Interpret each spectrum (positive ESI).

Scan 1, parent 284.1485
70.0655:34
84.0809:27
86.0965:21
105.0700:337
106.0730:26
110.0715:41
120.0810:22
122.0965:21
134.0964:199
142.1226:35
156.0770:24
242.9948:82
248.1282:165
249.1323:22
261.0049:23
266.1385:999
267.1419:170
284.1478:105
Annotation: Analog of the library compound (OCC(O)C(O)C(O)C(CO)NCCc1ccccc1); mass difference -2.0157, -H2. (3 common, 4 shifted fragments) That gives C14H21NO5 ([M+H]+). The formula is firmer than the structure. tR 53 s.
Peak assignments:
105.0700 C8H9+
120.0810 C8H10N+
122.0965 C8H12N+
134.0964 C9H12N+
248.1282 C14H18NO3+ loss of 2 H2O
266.1385 C14H20NO4+ loss of H2O
284.1478 precursor

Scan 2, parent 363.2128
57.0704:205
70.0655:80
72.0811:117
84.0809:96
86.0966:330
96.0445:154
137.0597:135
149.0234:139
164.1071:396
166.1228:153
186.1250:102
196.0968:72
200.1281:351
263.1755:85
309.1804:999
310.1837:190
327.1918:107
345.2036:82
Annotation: Ion C16H31N2O7+, likely [M+H]+ of C16H30N2O7; structure open. (p = 0.96). tR 54 s.
Peak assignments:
57.0704 C4H9+
70.0655 C4H8N+
72.0811 C4H10N+
84.0809 C5H10N+
86.0966 C5H12N+
96.0445 C5H6NO+
137.0597 C8H9O2+
149.0234 C8H5O3+
164.1071 C10H14NO+
166.1228 C10H16NO+
196.0968 C10H14NO3+
200.1281 C10H18NO3+
263.1755 C15H23N2O2+
309.1804 C16H25N2O4+ loss of 3 H2O
327.1918 C16H27N2O5+ loss of 2 H2O
345.2036 C16H29N2O6+ loss of H2O

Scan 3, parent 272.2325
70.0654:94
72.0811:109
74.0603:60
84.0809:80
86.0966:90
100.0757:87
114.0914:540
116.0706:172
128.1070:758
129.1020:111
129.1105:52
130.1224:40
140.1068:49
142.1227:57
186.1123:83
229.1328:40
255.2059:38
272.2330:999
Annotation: The ion is C14H30N3O2+. (p = 0.98). tR 58 s.
Peak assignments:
70.0654 C4H8N+
72.0811 C4H10N+
74.0603 C3H8NO+
84.0809 C5H10N+
86.0966 C5H12N+
100.0757 C5H10NO+
114.0914 C6H12NO+
116.0706 C5H10NO2+
128.1070 C7H14NO+
129.1020 C6H13N2O+
130.1224 C7H16NO+
140.1068 C8H14NO+
142.1227 C8H16NO+
255.2059 C14H27N2O2+ loss of NH3
272.2330 precursor

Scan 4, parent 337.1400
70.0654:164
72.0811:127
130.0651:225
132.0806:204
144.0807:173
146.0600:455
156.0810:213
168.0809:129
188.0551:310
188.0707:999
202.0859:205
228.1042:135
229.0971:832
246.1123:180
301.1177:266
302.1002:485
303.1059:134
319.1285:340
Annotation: Ion C16H21N2O6+, likely [M+H]+ of C16H20N2O6; structure open. (p = 0.93). tR 60 s.
Peak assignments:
70.0654 C4H8N+
72.0811 C4H10N+
130.0651 C9H8N+
132.0806 C9H10N+
144.0807 C10H10N+
146.0600 C9H8NO+
156.0810 C11H10N+
168.0809 C12H10N+
188.0551 C7H10NO5+
188.0707 C11H10NO2+
202.0859 C12H12NO2+
229.0971 C13H13N2O2+
246.1123 C14H16NO3+ loss of C2H5NO3
301.1177 C16H17N2O4+ loss of 2 H2O
302.1002 C16H16NO5+ loss of H2O + NH3
319.1285 C16H19N2O5+ loss of H2O

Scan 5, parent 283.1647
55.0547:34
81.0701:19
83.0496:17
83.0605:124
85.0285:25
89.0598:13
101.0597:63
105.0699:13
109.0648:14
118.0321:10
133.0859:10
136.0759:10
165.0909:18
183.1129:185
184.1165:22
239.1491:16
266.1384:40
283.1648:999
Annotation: Tentative composition C14H23N2O4+. (p = 0.62). tR 62 s.
Possible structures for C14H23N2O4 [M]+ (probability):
Cc1n(CCCCC(=O)O)cc[n+]1CCCCC(=O)O (in silico): 16%
none of these: 84%
Peak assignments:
55.0547 C4H7+
81.0701 C6H9+
83.0496 C5H7O+
83.0605 C4H7N2+
85.0285 C4H5O2+
101.0597 C5H9O2+
105.0699 C8H9+
109.0648 C7H9O+
136.0759 C8H10NO+
165.0909 C10H13O2+
183.1129 C9H15N2O2+
266.1384 C14H20NO4+ loss of NH3
283.1648 precursor

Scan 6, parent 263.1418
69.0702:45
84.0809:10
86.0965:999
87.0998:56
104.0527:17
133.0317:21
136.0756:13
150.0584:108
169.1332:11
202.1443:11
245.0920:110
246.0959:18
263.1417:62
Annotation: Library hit: H-Ile-Met-OH; C11H22N2O3S; [M+H]+; CCC(C)C(N)C(=O)NC(CCSC)C(=O)O. No standard was run, so an isomer is possible. tR 62 s.
Peak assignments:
69.0702 C5H9+
84.0809 C5H10N+
86.0965 C5H12N+
104.0527 C4H10NS+
133.0317 C5H9O2S+
150.0584 C5H12NO2S+
169.1332 C9H17N2O+ loss of C2H6O2S
263.1417 precursor

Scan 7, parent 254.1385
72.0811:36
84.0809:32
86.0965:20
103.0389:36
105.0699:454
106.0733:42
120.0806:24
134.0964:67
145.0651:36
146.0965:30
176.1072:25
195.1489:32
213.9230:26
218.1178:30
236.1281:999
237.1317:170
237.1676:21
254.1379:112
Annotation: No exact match. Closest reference: a known compound, OCC(O)C(O)C(O)CNCCc1ccccc1 ([M+H]+ 256.1543), shifted by -2.0157 (-H2). (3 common, 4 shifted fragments) So [M+H]+ of C13H19NO4. The scaffold is a hypothesis. tR 62 s.
Peak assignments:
105.0699 C8H9+
120.0806 C8H10N+
134.0964 C9H12N+
146.0965 C10H12N+
218.1178 C13H16NO2+ loss of 2 H2O
236.1281 C13H18NO3+ loss of H2O
254.1379 precursor

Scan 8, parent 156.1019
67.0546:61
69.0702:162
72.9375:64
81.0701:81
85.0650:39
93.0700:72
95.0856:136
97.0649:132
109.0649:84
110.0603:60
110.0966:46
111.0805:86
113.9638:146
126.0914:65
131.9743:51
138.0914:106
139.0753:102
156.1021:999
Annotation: The ion is C8H14NO2+. (p = 0.92). tR 68 s.
Peak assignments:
67.0546 C5H7+ loss of C3H7NO2
69.0702 C5H9+ loss of C3H5NO2
81.0701 C6H9+ loss of C2H5NO2
85.0650 C5H9O+ loss of C3H5NO
93.0700 C7H9+ loss of CH5NO2
95.0856 C7H11+ loss of CH3NO2
97.0649 C6H9O+ loss of C2H5NO
109.0649 C7H9O+ loss of CH5NO
110.0603 C6H8NO+ loss of C2H6O
110.0966 C7H12N+ loss of CH2O2
111.0805 C7H11O+ loss of CH3NO
126.0914 C7H12NO+ loss of CH2O
138.0914 C8H12NO+ loss of H2O
139.0753 C8H11O2+ loss of NH3
156.1021 precursor

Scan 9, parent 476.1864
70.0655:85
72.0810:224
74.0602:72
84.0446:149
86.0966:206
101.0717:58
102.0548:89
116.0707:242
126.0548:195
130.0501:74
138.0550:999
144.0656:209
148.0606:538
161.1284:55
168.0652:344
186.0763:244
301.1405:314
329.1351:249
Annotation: [M+H]+ of C19H29N3O11. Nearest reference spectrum (anNAM)-Ae, CC(=O)NC1C2OCC(O2)C(O)C1OC(C)C(=O)NC(C)C(=O)NC(CCC(=O)O)C(=O)O; the fit is partial, so an isomer is as likely. tR 71 s.
Peak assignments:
102.0548 C4H8NO2+
116.0707 C5H10NO2+
126.0548 C6H8NO2+
130.0501 C5H8NO3+
138.0550 C7H8NO2+
144.0656 C6H10NO3+
148.0606 C5H10NO4+
168.0652 C8H10NO3+
186.0763 C8H12NO4+
301.1405 C13H21N2O6+
329.1351 C14H21N2O7+

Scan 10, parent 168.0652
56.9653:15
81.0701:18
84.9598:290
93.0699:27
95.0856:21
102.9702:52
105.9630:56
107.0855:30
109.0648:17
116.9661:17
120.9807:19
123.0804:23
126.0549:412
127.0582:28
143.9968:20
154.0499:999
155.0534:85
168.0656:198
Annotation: Ion C8H10NO3+, likely [M+H]+ of C8H9NO3; structure open. Likely class: Pyridines and derivatives. (p = 0.97). tR 74 s.
Peak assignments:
126.0549 C6H8NO2+ loss of C2H2O
154.0499 C7H8NO3+ loss of CH2
168.0656 precursor

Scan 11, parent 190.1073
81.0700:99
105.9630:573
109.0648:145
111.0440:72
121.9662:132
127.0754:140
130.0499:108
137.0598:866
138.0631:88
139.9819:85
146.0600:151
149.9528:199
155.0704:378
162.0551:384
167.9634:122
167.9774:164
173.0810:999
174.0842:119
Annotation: Ion C8H16NO4+, likely [M+NH4]+ of C8H12O4; structure open. (p = 0.92). tR 78 s.
Peak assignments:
81.0700 C6H9+
109.0648 C7H9O+ loss of CH7NO3
111.0440 C6H7O2+ loss of C2H9NO2
127.0754 C7H11O2+ loss of CH5NO2
137.0598 C8H9O2+ loss of 2 H2O + NH3
155.0704 C8H11O3+ loss of H2O + NH3
173.0810 C8H13O4+ loss of NH3

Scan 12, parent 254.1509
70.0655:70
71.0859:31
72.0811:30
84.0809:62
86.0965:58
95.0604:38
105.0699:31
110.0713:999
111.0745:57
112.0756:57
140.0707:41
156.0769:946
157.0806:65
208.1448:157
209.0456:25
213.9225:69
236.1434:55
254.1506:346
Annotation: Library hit: CCCCCC(=O)NC(Cc1c[nH]cn1)C(=O)O; C12H19N3O3; [M+H]+. tR 78 s.
Peak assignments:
70.0655 C4H8N+
71.0859 C5H11+ (piece *CCCCC)
72.0811 C4H10N+
84.0809 C5H10N+
86.0965 C5H12N+
95.0604 C5H7N2+
105.0699 C8H9+
110.0713 C5H8N3+ histidine immonium
140.0707 C7H10NO2+
156.0769 C6H10N3O2+ (piece *NC(Cc1c[nH]cn1)C(=O)O)
208.1448 C11H18N3O+ loss of CH2O2
254.1506 precursor

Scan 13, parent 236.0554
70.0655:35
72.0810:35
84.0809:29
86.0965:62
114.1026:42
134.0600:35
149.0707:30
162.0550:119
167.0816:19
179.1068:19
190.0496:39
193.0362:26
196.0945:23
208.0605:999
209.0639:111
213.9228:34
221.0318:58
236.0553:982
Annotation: Ion C11H10NO5+, likely [M+H]+ of C11H9NO5; structure open. (p = 0.84). tR 79 s.
Peak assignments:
162.0550 C9H8NO2+ loss of C2H2O3
208.0605 C10H10NO4+ loss of CO
236.0553 precursor

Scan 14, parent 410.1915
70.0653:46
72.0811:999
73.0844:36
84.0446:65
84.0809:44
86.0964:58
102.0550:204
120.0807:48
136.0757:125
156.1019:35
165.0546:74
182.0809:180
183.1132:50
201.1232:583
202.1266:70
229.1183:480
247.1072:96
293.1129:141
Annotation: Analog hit: Glu-Val-Phe | CC(C)C(NC(=O)C(N)CCC(=O)O)C(=O)NC(Cc1ccccc1)C(=O)O | [M+H]+ | delta +15.9949 | +O. (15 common, 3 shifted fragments) Ion C19H28N3O7+, neutral C19H27N3O7. Treat the relationship as a lead only. tR 82 s.
Peak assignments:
70.0653 C4H8N+
72.0811 C4H10N+
84.0446 C4H6NO+
84.0809 C5H10N+
86.0964 C5H12N+
102.0550 C4H8NO2+
120.0807 C8H10N+
136.0757 C8H10NO+
156.1019 C8H14NO2+
165.0546 C9H9O3+
182.0809 C9H12NO3+
183.1132 C9H15N2O2+
201.1232 C9H17N2O3+
229.1183 C10H17N2O4+

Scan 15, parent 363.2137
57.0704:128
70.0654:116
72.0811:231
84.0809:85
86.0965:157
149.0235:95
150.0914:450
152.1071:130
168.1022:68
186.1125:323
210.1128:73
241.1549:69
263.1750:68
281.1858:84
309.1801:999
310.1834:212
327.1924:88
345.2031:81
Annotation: Ion C16H31N2O7+, likely [M+H]+ of C16H30N2O7; structure open. (p = 0.91). tR 85 s.
Peak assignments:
57.0704 C4H9+
70.0654 C4H8N+
72.0811 C4H10N+
84.0809 C5H10N+
86.0965 C5H12N+
149.0235 C8H5O3+
150.0914 C9H12NO+
152.1071 C9H14NO+
168.1022 C9H14NO2+
186.1125 C9H16NO3+
241.1549 C12H21N2O3+
263.1750 C15H23N2O2+
281.1858 C15H25N2O3+ loss of CH6O4
309.1801 C16H25N2O4+ loss of 3 H2O
327.1924 C16H27N2O5+ loss of 2 H2O
345.2031 C16H29N2O6+ loss of H2O

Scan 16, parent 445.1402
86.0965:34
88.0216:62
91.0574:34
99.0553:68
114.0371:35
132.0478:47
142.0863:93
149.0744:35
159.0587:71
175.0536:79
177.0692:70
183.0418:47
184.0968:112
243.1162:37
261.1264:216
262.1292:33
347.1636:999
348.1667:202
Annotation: Ion C15H30N2O9PS+, likely [M+H]+ of C15H29N2O9PS; structure open. Likely class: Carboxylic acids and derivatives. (p = 0.96). tR 86 s.
Possible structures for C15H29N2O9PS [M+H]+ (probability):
CC(O)CC(=O)SCCNC(=O)CCNC(=O)C(O)C(C)(C)COP(=O)(O)O (in silico): 17%
none of these: 83%
Peak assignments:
88.0216 C3H6NS+
99.0553 C4H7N2O+
132.0478 C5H10NOS+
142.0863 C7H12NO2+
159.0587 C6H11N2OS+
183.0418 C5H12O5P+
184.0968 C9H14NO3+
347.1636 C15H27N2O5S+ loss of H3PO4

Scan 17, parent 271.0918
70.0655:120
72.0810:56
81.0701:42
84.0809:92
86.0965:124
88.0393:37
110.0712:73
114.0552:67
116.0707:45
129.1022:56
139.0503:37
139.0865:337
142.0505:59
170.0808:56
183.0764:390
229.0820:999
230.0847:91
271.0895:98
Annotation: The ion is C11H15N2O6+. (p = 0.90). tR 88 s.
Peak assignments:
70.0655 C4H8N+
72.0810 C4H10N+
81.0701 C6H9+
84.0809 C5H10N+
86.0965 C5H12N+
114.0552 C5H8NO2+
116.0707 C5H10NO2+
139.0865 C7H11N2O+
142.0505 C6H8NO3+
170.0808 C8H12NO3+
183.0764 C8H11N2O3+ loss of C3H4O3
229.0820 C9H13N2O5+ loss of C2H2O
271.0895 precursor

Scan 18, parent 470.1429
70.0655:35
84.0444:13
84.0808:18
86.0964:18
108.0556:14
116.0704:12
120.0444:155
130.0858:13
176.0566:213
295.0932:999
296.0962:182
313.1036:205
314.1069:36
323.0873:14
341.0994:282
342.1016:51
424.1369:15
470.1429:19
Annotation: Ion C20H20N7O7+, likely [M+H]+ of C20H19N7O7; structure open. Likely class: Carboxylic acids and derivatives. (p = 0.99). tR 91 s.
Possible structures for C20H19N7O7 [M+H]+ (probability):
N=c1nc(O)c2nc(CN(C=O)c3ccc(C(=O)NC(CCC(=O)O)C(=O)O)cc3)cnc2[nH]1: 45%
none of these: 55%
Peak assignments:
120.0444 C7H6NO+
341.0994 C15H13N6O4+
470.1429 precursor

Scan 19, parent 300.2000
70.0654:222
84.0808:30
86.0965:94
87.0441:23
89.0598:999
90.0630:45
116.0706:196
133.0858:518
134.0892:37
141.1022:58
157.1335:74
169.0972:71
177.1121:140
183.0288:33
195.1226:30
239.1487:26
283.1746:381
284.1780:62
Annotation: The ion is C12H30NO7+. Likely class: Organooxygen compounds. (p = 1.00). tR 92 s.
Peak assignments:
89.0598 C4H9O2+
133.0858 C6H13O3+
283.1746 C12H27O7+ loss of NH3

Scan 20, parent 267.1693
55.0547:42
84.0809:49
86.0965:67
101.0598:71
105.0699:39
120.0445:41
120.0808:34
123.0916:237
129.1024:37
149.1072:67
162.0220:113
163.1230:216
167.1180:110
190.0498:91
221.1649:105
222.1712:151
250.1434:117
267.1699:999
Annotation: Tentative composition C14H23N2O3+. (p = 0.67). tR 93 s.
Peak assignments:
55.0547 C4H7+
84.0809 C5H10N+
86.0965 C5H12N+
101.0598 C5H9O2+
105.0699 C8H9+
120.0445 C7H6NO+
120.0808 C8H10N+
123.0916 C7H11N2+
129.1024 C6H13N2O+
149.1072 C9H13N2+
163.1230 C10H15N2+
167.1180 C9H15N2O+
221.1649 C13H21N2O+ loss of CH2O2
222.1712 C13H22N2O+•
250.1434 C14H20NO3+ loss of NH3
267.1699 precursor

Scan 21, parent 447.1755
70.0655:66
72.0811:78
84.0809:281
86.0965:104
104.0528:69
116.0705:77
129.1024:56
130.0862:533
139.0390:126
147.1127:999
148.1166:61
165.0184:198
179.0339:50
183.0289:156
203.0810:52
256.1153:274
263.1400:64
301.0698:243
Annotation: Ion C22H27N2O8+, likely [M+H]+ of C22H26N2O8; structure open. (p = 0.91). tR 96 s.
Peak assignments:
70.0655 C4H8N+
72.0811 C4H10N+
84.0809 C5H10N+
86.0965 C5H12N+
116.0705 C5H10NO2+
129.1024 C6H13N2O+
130.0862 C6H12NO2+
139.0390 C7H7O3+
147.1127 C6H15N2O2+
165.0184 C8H5O4+
179.0339 C9H7O4+
183.0289 C8H7O5+
203.0810 C11H11N2O2+
263.1400 C14H19N2O3+
301.0698 C16H13O6+

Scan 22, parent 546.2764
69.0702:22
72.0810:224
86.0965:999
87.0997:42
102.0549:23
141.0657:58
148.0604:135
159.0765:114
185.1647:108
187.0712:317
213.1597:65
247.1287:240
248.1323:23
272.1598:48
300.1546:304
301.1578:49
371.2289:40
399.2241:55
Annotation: Ion C23H40N5O10+, likely [M+H]+ of C23H39N5O10; structure open. (p = 0.97). tR 96 s.
Possible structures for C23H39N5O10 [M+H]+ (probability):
CCC(C)C(NC(=O)C(CCC(=O)O)NC(=O)CN)C(=O)NC(C(=O)NC(CCC(=O)O)C(=O)O)C(C)C (in silico): 13%
none of these: 87%
Peak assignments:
72.0810 C4H10N+
86.0965 C5H12N+
141.0657 C6H9N2O2+
148.0604 C5H10NO4+
159.0765 C6H11N2O3+
185.1647 C10H21N2O+
187.0712 C7H11N2O4+
213.1597 C11H21N2O2+
247.1287 C10H19N2O5+
272.1598 C12H22N3O4+
300.1546 C13H22N3O5+

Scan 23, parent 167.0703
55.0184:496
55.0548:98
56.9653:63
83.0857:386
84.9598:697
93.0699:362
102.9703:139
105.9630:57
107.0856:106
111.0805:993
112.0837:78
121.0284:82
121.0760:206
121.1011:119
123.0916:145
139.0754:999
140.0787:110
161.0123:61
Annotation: The ion is C9H11O3+. (p = 1.00). tR 97 s.
Peak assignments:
55.0184 C3H3O+
55.0548 C4H7+
83.0857 C6H11+ loss of C3O3
93.0699 C7H9+ loss of C2H2O3
111.0805 C7H11O+ loss of C2O2
121.0284 C7H5O2+ loss of C2H6O
139.0754 C8H11O2+ loss of CO

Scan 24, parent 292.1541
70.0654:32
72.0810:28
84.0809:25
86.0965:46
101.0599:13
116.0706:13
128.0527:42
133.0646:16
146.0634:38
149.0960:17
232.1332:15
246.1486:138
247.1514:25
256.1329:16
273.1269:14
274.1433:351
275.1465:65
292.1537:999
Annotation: Ion C16H22NO4+, likely [M+H]+ of C16H21NO4; structure open. (p = 0.82). tR 103 s.
Peak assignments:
70.0654 C4H8N+
72.0810 C4H10N+
84.0809 C5H10N+
86.0965 C5H12N+
133.0646 C9H9O+
149.0960 C10H13O+
232.1332 C14H18NO2+ loss of C2H4O2
246.1486 C15H20NO2+ loss of CH2O2
256.1329 C16H18NO2+ loss of 2 H2O
274.1433 C16H20NO3+ loss of H2O
292.1537 precursor

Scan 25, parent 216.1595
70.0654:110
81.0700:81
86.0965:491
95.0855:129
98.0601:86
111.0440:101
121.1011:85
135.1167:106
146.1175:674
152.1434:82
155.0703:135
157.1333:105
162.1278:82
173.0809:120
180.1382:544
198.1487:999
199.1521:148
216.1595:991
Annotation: Ion C11H22NO3+, likely [M+H]+ of C11H21NO3; structure open. (p = 0.88). tR 105 s.
Peak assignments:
70.0654 C4H8N+
81.0700 C6H9+
86.0965 C5H12N+
95.0855 C7H11+
98.0601 C5H8NO+
111.0440 C6H7O2+
135.1167 C10H15+ loss of CH7NO3
146.1175 C7H16NO2+ loss of C4H6O
152.1434 C10H18N+ loss of CH2O2 + H2O
162.1278 C11H16N+ loss of 3 H2O
180.1382 C11H18NO+ loss of 2 H2O
198.1487 C11H20NO2+ loss of H2O
216.1595 precursor

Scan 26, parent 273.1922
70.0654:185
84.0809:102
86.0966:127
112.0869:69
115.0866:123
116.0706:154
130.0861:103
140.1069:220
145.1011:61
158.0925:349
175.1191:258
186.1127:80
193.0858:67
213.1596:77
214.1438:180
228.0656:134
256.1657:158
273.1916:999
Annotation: Ion C12H25N4O3+, likely [M+H]+ of C12H24N4O3; structure open. (p = 0.98). tR 107 s.
Peak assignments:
70.0654 C4H8N+
84.0809 C5H10N+
86.0966 C5H12N+
112.0869 C5H10N3+
115.0866 C5H11N2O+
116.0706 C5H10NO2+
130.0861 C6H12NO2+
140.1069 C8H14NO+
158.0925 C6H12N3O2+
175.1191 C6H15N4O2+ loss of C6H10O
186.1127 C9H16NO3+ loss of C3H9N3
213.1596 C11H21N2O2+ loss of CH4N2O
214.1438 C11H20NO3+ loss of CH5N3
256.1657 C12H22N3O3+ loss of NH3
273.1916 precursor

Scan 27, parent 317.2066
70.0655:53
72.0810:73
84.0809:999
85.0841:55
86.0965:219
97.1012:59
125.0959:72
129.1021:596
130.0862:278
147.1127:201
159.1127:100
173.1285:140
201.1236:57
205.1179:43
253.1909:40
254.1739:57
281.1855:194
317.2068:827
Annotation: Ion C15H29N2O5+, likely [M+H]+ of C15H28N2O5; structure open. Likely class: Carboxylic acids and derivatives. (p = 0.95). tR 109 s.
Possible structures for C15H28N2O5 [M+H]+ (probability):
9-[[(1S)-5-amino-1-carboxypentyl]amino]-9-oxononanoic acid, NCCCCC(NC(=O)CCCCCCCC(=O)O)C(=O)O (in silico): 15%
9-[[(5S)-5-amino-5-carboxypentyl]amino]-9-oxononanoic acid, NC(CCCCNC(=O)CCCCCCCC(=O)O)C(=O)O: 7%
none of these: 78%
Peak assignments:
70.0655 C4H8N+
72.0810 C4H10N+
84.0809 C5H10N+
86.0965 C5H12N+
97.1012 C7H13+
125.0959 C8H13O+
129.1021 C6H13N2O+
130.0862 C6H12NO2+
147.1127 C6H15N2O2+
159.1127 C7H15N2O2+
173.1285 C8H17N2O2+
201.1236 C9H17N2O3+
205.1179 C8H17N2O4+
254.1739 C14H24NO3+ loss of CH5NO2
281.1855 C15H25N2O3+ loss of 2 H2O
317.2068 precursor

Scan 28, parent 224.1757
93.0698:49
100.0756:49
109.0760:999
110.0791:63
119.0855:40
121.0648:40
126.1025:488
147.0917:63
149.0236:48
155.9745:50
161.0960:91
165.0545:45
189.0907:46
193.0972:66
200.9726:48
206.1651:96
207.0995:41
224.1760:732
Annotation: Ion C12H22N3O+, likely [M+H]+ of C12H21N3O; structure open. (p = 0.93). tR 110 s.
Peak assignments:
93.0698 C7H9+
100.0756 C5H10NO+
109.0760 C6H9N2+
121.0648 C8H9O+
126.1025 C6H12N3+ loss of C6H10O
147.0917 C9H11N2+ loss of C3H11NO
206.1651 C12H20N3+ loss of H2O
224.1760 precursor

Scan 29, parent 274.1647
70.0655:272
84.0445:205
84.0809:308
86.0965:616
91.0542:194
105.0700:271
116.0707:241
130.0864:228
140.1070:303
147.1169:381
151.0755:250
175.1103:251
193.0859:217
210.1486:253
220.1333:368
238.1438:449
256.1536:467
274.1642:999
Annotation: Ion C13H24NO5+, likely [M+H]+ of C13H23NO5; structure open. (p = 0.73). tR 110 s.
Peak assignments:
70.0655 C4H8N+
84.0445 C4H6NO+
84.0809 C5H10N+
86.0965 C5H12N+
91.0542 C7H7+
105.0700 C8H9+
116.0707 C5H10NO2+
130.0864 C6H12NO2+
140.1070 C8H14NO+
147.1169 C11H15+
193.0859 C11H13O3+ loss of C2H11NO2
210.1486 C12H20NO2+ loss of CH2O2 + H2O
220.1333 C13H18NO2+ loss of 3 H2O
238.1438 C13H20NO3+ loss of 2 H2O
256.1536 C13H22NO4+ loss of H2O
274.1642 precursor

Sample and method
Species: Rattus norvegicus
Mass spectrometer: Q Exactive
Material: feces
Title: ONR RatStudy
